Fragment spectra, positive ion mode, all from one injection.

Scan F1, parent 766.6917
81.0704 46 C6H9+
83.0860 28 C6H11+
85.1019 24 C6H13+
93.0713 5
95.0860 72 C7H11+
97.1027 28
109.1015 47 C8H13+
111.0814 7 C7H11O+
111.1182 4
121.1013 31 C9H13+
123.1171 27 C9H15+
135.1170 25 C10H15+
137.1335 6 C10H17+
149.1336 5 C11H17+
191.1802 5 C14H23+
209.1926 6
211.2086 16
219.2136 6
285.2426 25 C17H33O3+
286.2516 4
313.2761 5 C19H37O3+
447.3503 5
493.4234 42
494.4369 20
495.4409 98 C31H59O4+
496.4453 41
507.4442 9 C32H59O4+
509.4596 7 C32H61O4+
521.4552 100
522.4599 34
523.4712 46 C33H63O4+
524.4836 20
549.4983 17
550.4949 12
551.5113 4
647.7543 5
Call: [M+NH4]+ of TG 44:1, C47H88O6 (rule-based lipid annotation). Retention time: 455 s.

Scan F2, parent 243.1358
81.0459 6 C4H5N2+
90.9780 10
95.0613 4 C5H7N2+
107.9671 38
109.0777 8
110.0719 14 C5H8N3+
111.0807 4
120.0571 9
122.0716 13 C6H8N3+
134.0723 7 C7H8N3+
135.0683 9
136.0870 11 C7H10N3+
137.0829 4
142.1607 11
146.0732 3
149.0829 5 C7H9N4+
151.0989 5 C7H11N4+
160.0882 6 C9H10N3+
161.0821 80 C8H9N4+
162.0784 6 C7H8N5+
162.0902 6
162.1045 4
163.0998 8
175.1003 9
176.0955 10
179.0929 19
186.2241 6
187.0999 4
188.0948 4
201.1157 6
202.1086 100 C10H12N5+
203.1154 13
220.1191 47
226.1125 6
226.1802 17
243.1359 54 precursor
Call: The ion is C12H15N6+. This ion alone may not settle the call. Retention time: 456 s.

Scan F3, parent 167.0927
109.0763 4
111.0919 2
122.0714 2
124.0871 13 C6H10N3+
125.0823 100 C5H9N4+
126.0856 6
150.1024 5
167.0923 14 precursor
Call: Likely formula C7H10N4O ([M+H]+, ion C7H11N4O+). Likely class: Organonitrogen compounds. Retention time: 457 s.
Ranked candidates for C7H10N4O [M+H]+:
  CC(=O)Nc1nc(C)nc(C)n1 (in silico) (0.06)
  CC(=O)Nc1nnc(C)c(C)n1 (in silico) (0.05)
  N-[6-(methylamino)pyrimidin-4-yl]acetamide, CNc1cc(NC(C)=O)ncn1 (0.04)
  not listed (0.85)

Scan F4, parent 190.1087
80.0501 11 C5H6N+
81.0453 4 C4H5N2+
83.0610 4
85.0402 4
95.0609 3
97.0765 3
104.0088 3
107.0607 18 C6H7N2+
108.0562 11 C5H6N3+
109.0763 10 C6H9N2+
110.0716 17 C5H8N3+
111.0794 11
111.0911 2
112.0874 5 C5H10N3+
121.0764 2
122.0715 8 C6H8N3+
124.0871 11 C6H10N3+
125.0821 3
132.0554 3
133.0760 5 C8H9N2+
134.0712 5 C7H8N3+
136.0869 4
148.0867 25 C8H10N3+
148.9960 3
149.0233 2
149.0820 100 C7H9N4+
150.0888 12
150.1024 9 C8H12N3+
151.0975 10 C7H11N4+
151.1102 3
152.1053 3
163.0978 8 C8H11N4+
167.0065 7
173.0821 11 C9H9N4+
175.0977 6
190.1087 31 precursor
Call: The ion is C9H12N5+. Retention time: 459 s.

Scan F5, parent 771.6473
79.0552 1 C6H7+
81.0705 7 C6H9+
83.0869 3
85.0978 1
85.1025 4
90.9778 2
95.0859 11 C7H11+
97.1022 2 C7H13+
107.0867 1 C8H11+
109.1027 5
111.0814 1 C7H11O+
112.0893 1
121.1029 4
123.1180 1 C9H15+
125.0289 1
137.1341 1
196.7665 1
211.2083 1
226.9540 3
421.3252 1
447.3575 1
493.4326 2
495.4493 4
495.6690 1
501.7400 1
515.4170 3
517.4336 4
521.4651 4
543.4379 9 C33H60NaO4+
544.4497 2
545.4570 1
549.5030 1 C37H66NaO+
571.4733 2 C35H64NaO4+
771.6460 100 precursor
Call: Tentative composition C47H88NaO6+. Retention time: 460 s.

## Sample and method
Instrument: Orbitrap (Q-Exactive)
Study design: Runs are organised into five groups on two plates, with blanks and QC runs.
Run type: blank
Repository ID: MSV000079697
